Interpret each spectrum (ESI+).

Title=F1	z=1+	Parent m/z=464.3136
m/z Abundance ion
155.0091 529
292.3000 10000 C20H38N+
293.3026 2812
310.3108 2542 C20H40NO+
311.3130 673
390.2763 834 C20H41NO4P+ loss of C3H6O2
446.3030 646 C23H45NO5P+ loss of H2O
464.3143 1030 precursor
$$$$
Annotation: Likely formula C23H46NO6P ([M+H]+, ion C23H47NO6P+). Confidence 0.99. Retention time: 408 s.
Possible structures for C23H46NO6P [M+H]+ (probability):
CCCCCC=CCC=CCCCCCCCCNCCOP(=O)(O)OCC(O)CO (in silico), p=0.14
not listed, p=0.86

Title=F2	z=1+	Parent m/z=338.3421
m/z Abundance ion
69.0710 4426
81.0709 3674
83.0864 10000 C6H11+
93.0703 5029 C7H9+
95.0859 6895 C7H11+
97.0650 5454 C6H9O+
97.1015 8730 C7H13+
100.0758 6865 C5H10NO+
107.0857 6025 C8H11+
109.1012 5498 C8H13+
111.0806 6387 C7H11O+
111.1169 4148 C8H15+
114.0914 7119 C6H12NO+
121.1011 8672 C9H13+
125.0957 4585 C8H13O+
128.1071 4458 C7H14NO+
135.1163 9663 C10H15+
139.1116 4341 C9H15O+
149.1322 7744 C11H17+
163.1480 3733 C12H19+
303.3046 3689 C22H39+ loss of H2O + NH3
338.3422 8267 precursor
$$$$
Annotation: Composition C22H44NO+; not identified further. Confidence 1.00. Retention time: 554 s.

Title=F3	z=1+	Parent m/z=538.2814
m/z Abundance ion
86.0959 407 C5H12N+
126.0219 1293 C2H8NO3S+
148.0036 10000
149.0052 498
337.2526 682
355.2638 693
395.2569 771
413.2672 1085 C24H38NaO4+
462.2675 746 C26H40NO4S+ loss of H5NaO3
463.2672 399
480.2787 459 C26H42NO5S+ loss of H3NaO2
484.2525 684
500.2136 494
502.2591 2891
503.2643 1046
504.2562 494
518.2248 1703
519.2296 652
520.2698 1968 C26H43NNaO6S+ loss of H2O
521.2720 693
536.2345 3076
538.2807 1208 precursor
$$$$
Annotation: Likely formula C26H45NO7S ([M+Na]+, ion C26H45NNaO7S+). Confidence 0.99. Retention time: 238 s.
Possible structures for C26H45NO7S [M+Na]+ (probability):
taurohyocholic acid, CC(CCC(=O)NCCS(=O)(=O)O)C1CCC2C3C(O)C(O)C4CC(O)CCC4(C)C3CCC12C, p=0.30
CC(CCC(=O)NCCS(=O)(=O)O)C1CCC2C3C(O)CC4CC(O)CCC4(C)C3C(O)CC12C, p=0.04
CC(CCC(=O)NCCS(=O)(=O)O)C1CCC2C3CC(O)C4CC(O)CCC4(C)C3CC(O)C12C, p=0.04
not listed, p=0.62

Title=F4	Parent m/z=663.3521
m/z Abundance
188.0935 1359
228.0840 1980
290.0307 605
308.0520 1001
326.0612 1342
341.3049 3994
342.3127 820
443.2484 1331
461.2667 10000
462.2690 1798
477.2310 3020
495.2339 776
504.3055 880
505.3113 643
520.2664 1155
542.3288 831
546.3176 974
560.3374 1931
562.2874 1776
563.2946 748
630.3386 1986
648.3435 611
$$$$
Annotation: Unassigned. Retention time: 414 s.

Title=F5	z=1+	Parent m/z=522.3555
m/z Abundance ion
86.0965 499 C5H12N+
104.1074 2310 C5H14NO+
125.0004 788 C2H6O4P+
184.0731 10000 C5H15NO4P+
185.0765 645
339.2917 509
504.3452 367
522.3563 1886 precursor
$$$$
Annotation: LPC 18:1, C26H52NO7P, [M+H]+; lysophosphatidylcholine by its class-specific fragments. Retention time: 401 s.

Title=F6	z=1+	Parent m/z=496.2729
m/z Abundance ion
126.0217 10000 C2H8NO3S+
145.1008 754 C11H13+
147.1173 1053 C11H15+
157.1007 1151 C12H13+
159.1171 1666 C12H15+
161.1326 822 C12H17+
175.1119 1119 C12H15O+
177.1280 902 C12H17O+
189.1274 735 C13H17O+
197.1321 798 C15H17+
208.0638 1577 C7H14NO4S+
307.2412 1284 C23H31+
317.2269 1566 C24H29+
325.2525 789 C23H33O+
335.2365 4849 C24H31O+
336.2398 1639
353.2482 3643 C24H33O2+
354.2506 1284
371.2590 955 C24H35O3+
460.2519 2759 C26H38NO4S+ loss of 2 H2O
461.2542 938
478.2623 1232 C26H40NO5S+ loss of H2O
$$$$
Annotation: Likely formula C26H41NO6S ([M+H]+, ion C26H42NO6S+). Class: Steroids and steroid derivatives. Confidence 0.81. Retention time: 249 s.

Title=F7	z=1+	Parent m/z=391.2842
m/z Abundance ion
105.0703 1158 C8H9+
107.0852 1182 C8H11+
109.1012 841 C8H13+
119.0862 944 C9H11+
121.1015 926 C9H13+
131.0847 861 C10H11+
133.1011 2581 C10H13+
135.1164 2059 C10H15+
145.1008 2286 C11H13+
147.1167 1727 C11H15+
159.1169 5835 C12H15+
161.1324 2012 C12H17+
173.1319 1661 C13H17+
177.1267 917 C12H17O+
187.1469 842
199.1471 1478 C15H19+
201.1631 840 C15H21+
213.1638 1493 C16H21+
337.2512 2515 C24H33O+ loss of 3 H2O
355.2629 10000 C24H35O2+ loss of 2 H2O
356.2659 2321
373.2740 1633 C24H37O3+ loss of H2O
$$$$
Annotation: Likely formula C24H38O4 ([M+H]+, ion C24H39O4+). Class: Steroids and steroid derivatives. Confidence 0.81. Retention time: 296 s.
Possible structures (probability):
CC(CCC(=O)O)C1CCC2C3CC(=O)C4CC(O)CCC4(C)C3CCC12C as [M+H]+, p=0.16
3beta,7beta-Dihydroxychol-5-en-24-oic Acid, CC(CCC(=O)O)C1CCC2C3C(O)C=C4CC(O)CCC4(C)C3CCC12C as [M+H]+, p=0.06
Muricholic acid, CC(CCC(=O)O)C1CCC2C3C(O)C(O)C4CC(O)CCC4(C)C3CCC12C as [M+H-H2O]+, p=0.04
12alpha-hydroxy-3-oxo-5beta-cholan-24-oate, CC(CCC(=O)O)C1CCC2C3CCC4CC(=O)CCC4(C)C3CC(O)C12C as [M+H]+, p=0.04
not listed, p=0.70

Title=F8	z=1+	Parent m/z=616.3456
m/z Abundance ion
122.0597 718 C7H8NO+
140.0704 773 C7H10NO2+
152.0704 1636 C8H10NO2+
170.0807 458 C8H12NO3+
188.0915 4182 C8H14NO4+
189.0946 468
206.1025 927 C8H16NO5+
220.0371 629 C7H11NO5P+
294.0742 811 C10H17NO7P+
313.2735 10000 C19H37O3+
314.2773 2468
514.2929 1290 C26H45NO7P+
515.2953 454
532.3034 3560 C26H47NO8P+ loss of CH8O4
533.3063 1066
562.3141 587 C27H49NO9P+ loss of 3 H2O
580.3241 780 C27H51NO10P+ loss of 2 H2O
$$$$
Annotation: Likely formula C27H54NO12P ([M+H]+, ion C27H55NO12P+). Confidence 0.92. Retention time: 377 s.
Possible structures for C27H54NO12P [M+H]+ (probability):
CCCCCCCCCCCCCCCC(=O)OCC(O)COP(=O)(O)OCCNCC1(O)OCC(O)C(O)C1O, p=0.41
CCCCCCCCCCCCCCCC(=O)OC(CO)COP(=O)(O)OCCNCC1(O)OCC(O)C(O)C1O, p=0.13
not listed, p=0.46

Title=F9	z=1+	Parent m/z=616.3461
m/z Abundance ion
188.0921 729 C8H14NO4+
220.0368 1024 C7H11NO5P+
313.2740 10000 C19H37O3+
314.2754 2366
455.9863 429
475.9934 539
477.9884 561
540.0037 1311
558.0141 723
$$$$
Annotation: Likely formula C27H54NO12P ([M+H]+, ion C27H55NO12P+). Confidence 0.96. Retention time: 372 s.
Possible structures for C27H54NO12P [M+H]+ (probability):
CCCCCCCCCCCCCCCC(=O)OCC(O)COP(=O)(O)OCCNCC1(O)OCC(O)C(O)C1O, p=0.21
CCCCCCCCCCCCCCCC(=O)OC(CO)COP(=O)(O)OCCNCC1(O)OCC(O)C(O)C1O, p=0.13
not listed, p=0.66

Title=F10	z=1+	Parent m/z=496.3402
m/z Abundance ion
86.0973 403 C5H12N+
104.1074 2173 C5H14NO+
124.9997 723 C2H6O4P+
184.0730 10000 C5H15NO4P+
185.0770 532
258.1098 329
313.2735 435 C19H37O3+
478.3313 312
496.3393 1459 precursor
$$$$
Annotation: [M+H]+ of LPC 16:0, C24H50NO7P (rule-based lipid annotation). Retention time: 391 s.

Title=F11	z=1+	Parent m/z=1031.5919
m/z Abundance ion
126.0217 428 C2H8NO3S+
337.2526 546
355.2634 551 C24H35O2+
462.2672 2720 C26H40NO4S+
463.2710 776
480.2778 10000 C26H42NO5S+
481.2812 3015
482.2791 858 C22H44NO8S+
498.2888 864
516.2984 448 C26H46NO7S+
$$$$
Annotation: Composition C52H91N2O14S2+; not identified further. Confidence 1.00. Retention time: 236 s.
Possible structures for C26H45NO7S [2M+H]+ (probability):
taurohyocholic acid, CC(CCC(=O)NCCS(=O)(=O)O)C1CCC2C3C(O)C(O)C4CC(O)CCC4(C)C3CCC12C, p=0.30
not listed, p=0.70

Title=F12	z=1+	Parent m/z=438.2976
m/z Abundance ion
266.2836 10000 C18H36N+
267.2874 2354
284.2954 2578 C18H38NO+
285.2968 487
353.1992 310
364.2599 573 C18H39NO4P+ loss of C3H6O2
438.2962 617 precursor
$$$$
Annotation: [M+H]+ of C21H44NO6P. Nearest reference: LPE O-16:1; the fit is partial. The chain is known only by its carbons and double bonds. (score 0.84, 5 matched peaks). Retention time: 393 s.

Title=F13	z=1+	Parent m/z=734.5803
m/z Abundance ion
252.2668 403
264.2697 1609
265.2529 569 C18H33O+
272.2594 779
282.2793 5522 C18H36NO+
283.2817 1334
300.2896 2344 C18H38NO2+
301.2908 487
314.2723 388
318.2984 624
518.4912 474
536.5025 1859 C34H66NO3+
537.5093 911
554.5145 10000 C34H68NO4+
555.5182 4094
556.5169 721
572.5258 4221 C34H70NO5+
573.5280 1769
$$$$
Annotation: Likely formula C40H79NO10 ([M+H]+, ion C40H80NO10+). Confidence 0.97. Retention time: 563 s.

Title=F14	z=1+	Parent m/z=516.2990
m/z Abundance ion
126.0219 10000 C2H8NO3S+
147.1168 1566 C11H15+
159.1166 2247 C12H15+
161.1324 2505 C12H17+
173.1324 1132 C13H17+
175.1481 918 C13H19+
177.1269 927 C12H17O+
185.1325 876 C14H17+
199.1480 1462 C15H19+
208.0635 2286 C7H14NO4S+
213.1635 1447 C16H21+
227.1432 862 C16H19O+
300.1263 881 C14H22NO4S+
309.2572 949 C23H33+
319.2418 2754 C24H31+
337.2528 7715 C24H33O+
338.2559 2330
355.2632 2815 C24H35O2+
462.2670 7393 C26H40NO4S+ loss of 3 H2O
463.2702 2585
480.2780 3003 C26H42NO5S+ loss of 2 H2O
481.2807 980
$$$$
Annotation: Likely formula C26H45NO7S ([M+H]+, ion C26H46NO7S+). Class: Steroids and steroid derivatives. Confidence 0.99. Retention time: 236 s.
Possible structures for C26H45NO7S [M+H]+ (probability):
taurohyocholic acid, CC(CCC(=O)NCCS(=O)(=O)O)C1CCC2C3C(O)C(O)C4CC(O)CCC4(C)C3CCC12C, p=0.30
CC(CCC(=O)NCCS(=O)(=O)O)C1CCC2C3(O)CCC4CC(O)CCC4(C)C3CC(O)C12C, p=0.05
CC(CCC(=O)NCCS(=O)(=O)O)C1CCC2C3CC(O)C4CC(O)CCC4(C)C3CC(O)C12C, p=0.03
not listed, p=0.62

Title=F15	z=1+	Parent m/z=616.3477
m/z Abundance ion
188.0910 413 C8H14NO4+
220.0359 802 C7H11NO5P+
313.2738 10000 C19H37O3+
314.2779 1964
540.0073 450
$$$$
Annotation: Composition C27H55NO12P+; not identified further. Confidence 0.96. Retention time: 370 s.

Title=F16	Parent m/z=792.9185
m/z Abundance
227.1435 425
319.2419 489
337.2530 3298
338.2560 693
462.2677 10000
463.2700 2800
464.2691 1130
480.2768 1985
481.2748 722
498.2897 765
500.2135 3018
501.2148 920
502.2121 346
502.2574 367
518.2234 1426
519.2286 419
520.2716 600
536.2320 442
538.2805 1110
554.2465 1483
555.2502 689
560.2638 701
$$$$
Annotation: No annotation. Retention time: 263 s.

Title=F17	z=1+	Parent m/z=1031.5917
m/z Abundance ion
337.2527 1157
462.2673 10000 C26H40NO4S+
463.2705 2905
464.2687 779 C22H42NO7S+
480.2780 5146
481.2812 1549
482.2796 420
498.2884 3130
499.2913 954
516.2988 1175 C26H46NO7S+
517.3022 350
1031.5919 764 precursor
$$$$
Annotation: Composition C52H91N2O14S2+; not identified further. Confidence 1.00. Retention time: 259 s.

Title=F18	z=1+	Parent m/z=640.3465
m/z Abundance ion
122.0594 927 C7H8NO+
134.0597 326
140.0697 706 C7H10NO2+
152.0698 1925 C8H10NO2+
170.0800 643
188.0912 4131 C8H14NO4+
189.0942 344
206.1017 1021 C8H16NO5+
220.0372 658 C7H11NO5P+
294.0724 809 C10H17NO7P+
337.2735 10000 C21H37O3+
338.2766 2186
538.2922 1149 C28H45NO7P+
539.2957 317
556.3025 3975 C28H47NO8P+ loss of CH8O4
557.3063 1373
586.3135 696 C29H49NO9P+ loss of 3 H2O
604.3241 870 C29H51NO10P+ loss of 2 H2O
605.3282 379
640.3461 313 precursor
$$$$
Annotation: Likely formula C29H54NO12P ([M+H]+, ion C29H55NO12P+). Class: Glycerophospholipids. Confidence 0.98. Retention time: 366 s.
Possible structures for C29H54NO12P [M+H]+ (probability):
CCCCCC=CCC=CCCCCCCCC(=O)OCC(O)COP(=O)(O)OCCNCC1(O)OCC(O)C(O)C1O, p=0.44
CCCCCC=CCC=CCCCCCCCC(=O)OC(CO)COP(=O)(O)OCCNCC1(O)OCC(O)C(O)C1O, p=0.27
Hexosyl LPE 18:2, CCCCCC=CCC=CCCCCCCCC(=O)OC(CO)COP(=O)(O)OCCNC1OC(CO)C(O)C(O)C1O, p=0.06
not listed, p=0.23

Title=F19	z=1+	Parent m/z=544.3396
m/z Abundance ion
86.0970 395
104.1072 1803 C5H14NO+
124.9994 741 C2H6O4P+
184.0730 10000 C5H15NO4P+
185.0759 625
526.3296 306
544.3384 1562 precursor
$$$$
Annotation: [M+H]+ of LPC 20:4, C28H50NO7P (rule-based lipid annotation). Double-bond position and branching are not determined. Retention time: 380 s.

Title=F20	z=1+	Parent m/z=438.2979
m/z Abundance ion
155.0103 750 C3H8O5P+
266.2840 10000 C18H36N+
267.2878 2043
284.2953 2045 C18H38NO+
285.2972 500
364.2611 546 C18H39NO4P+ loss of C3H6O2
420.2862 453 C21H43NO5P+ loss of H2O
438.2988 814 precursor
$$$$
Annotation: C21H44NO6P, seen as [M+H]+: LPE O-16:1. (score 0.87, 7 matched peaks). Retention time: 398 s.

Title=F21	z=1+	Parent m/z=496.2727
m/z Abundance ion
126.0220 10000 C2H8NO3S+
135.1167 1497 C10H15+
145.1004 1000 C11H13+
147.1167 1953 C11H15+
149.1315 1021 C11H17+
159.1157 1611 C12H15+
161.1325 1969 C12H17+
175.1120 922 C12H15O+
175.1479 1246 C13H19+
177.1268 1403 C12H17O+
201.1639 1400 C15H21+
208.0629 3149 C7H14NO4S+
211.1481 1036 C16H19+
213.1630 940 C16H21+
215.1777 944
321.2554 1306
335.2373 2661 C24H31O+
336.2405 903
339.2674 2517
353.2481 2206 C24H33O2+
460.2518 964
464.2826 4341
$$$$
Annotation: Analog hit: taurohyocholic acid | CC(CCC(=O)NCCS(=O)(=O)O)C1CCC2C3C(O)C(O)C4CC(O)CCC4(C)C3CCC12C | [M+H-2H2O]+ | delta +15.9949 | +O. That gives C26H42NO6S+. The scaffold is a hypothesis. Retention time: 251 s.

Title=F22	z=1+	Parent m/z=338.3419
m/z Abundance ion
69.0711 2549
83.0867 5200
95.0859 4741 C7H11+
97.0653 4045 C6H9O+
97.1015 6719 C7H13+
100.0758 4700 C5H10NO+
107.0854 3706 C8H11+
109.1016 3877 C8H13+
111.0810 5366 C7H11O+
111.1173 3699 C8H15+
114.0912 5449 C6H12NO+
121.1010 6191 C9H13+
125.0955 3162 C8H13O+
128.1063 4202 C7H14NO+
135.1170 9170 C10H15+
139.1117 3667 C9H15O+
149.1319 7065 C11H17+
163.1474 3325 C12H19+
296.3304 2810
303.3052 4812 C22H39+ loss of H2O + NH3
321.3146 4895 C22H41O+ loss of NH3
338.3416 10000 precursor
$$$$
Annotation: FA 22:1 amide, C22H43NO, [M+H]+ (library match). Retention time: 552 s.

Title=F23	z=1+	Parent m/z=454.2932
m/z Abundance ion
155.0096 342
282.2784 1799 C18H36NO+
283.2810 359
313.2733 10000 C19H37O3+
314.2767 2197
$$$$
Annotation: Level 3: LPE 16:0 | C21H44NO7P | [M+H]+. Retention time: 388 s.

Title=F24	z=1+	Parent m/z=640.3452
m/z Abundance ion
188.0912 625 C8H14NO4+
220.0362 1122 C7H11NO5P+
263.2357 320
337.2734 10000 C21H37O3+
338.2766 2590
339.2814 488
$$$$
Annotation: Composition C29H55NO12P+; not identified further. Confidence 1.00. Retention time: 360 s.

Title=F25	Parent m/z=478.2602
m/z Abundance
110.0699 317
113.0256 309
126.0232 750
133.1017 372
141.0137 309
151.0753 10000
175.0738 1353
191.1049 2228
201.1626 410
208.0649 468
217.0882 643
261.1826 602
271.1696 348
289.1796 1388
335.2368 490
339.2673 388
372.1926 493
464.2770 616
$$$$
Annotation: Unknown. Retention time: 273 s.

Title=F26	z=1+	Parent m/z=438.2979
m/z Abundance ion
155.0103 581 C3H8O5P+
266.2849 10000 C18H36N+
267.2869 2023
284.2951 2075 C18H38NO+
285.2956 487
364.2611 892 C18H39NO4P+ loss of C3H6O2
420.2860 427 C21H43NO5P+ loss of H2O
438.3004 835 precursor
$$$$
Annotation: LPE O-16:1, C21H44NO6P, [M+H]+ (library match). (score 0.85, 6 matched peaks). Retention time: 400 s.

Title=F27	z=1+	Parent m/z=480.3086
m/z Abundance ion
155.0103 360
265.2530 308
308.2950 1671 C20H38NO+
309.2977 363
339.2892 10000 C21H39O3+
340.2932 2396
341.2959 312
$$$$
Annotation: [M+H]+ of LPE 18:1, C23H46NO7P (rule-based lipid annotation). Retention time: 396 s.

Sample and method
Species: Mus musculus
Mass spectrometer: impact
Method: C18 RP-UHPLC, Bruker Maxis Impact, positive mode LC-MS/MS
Tags: GNPS, Metabolomics, mus musculus
MassIVE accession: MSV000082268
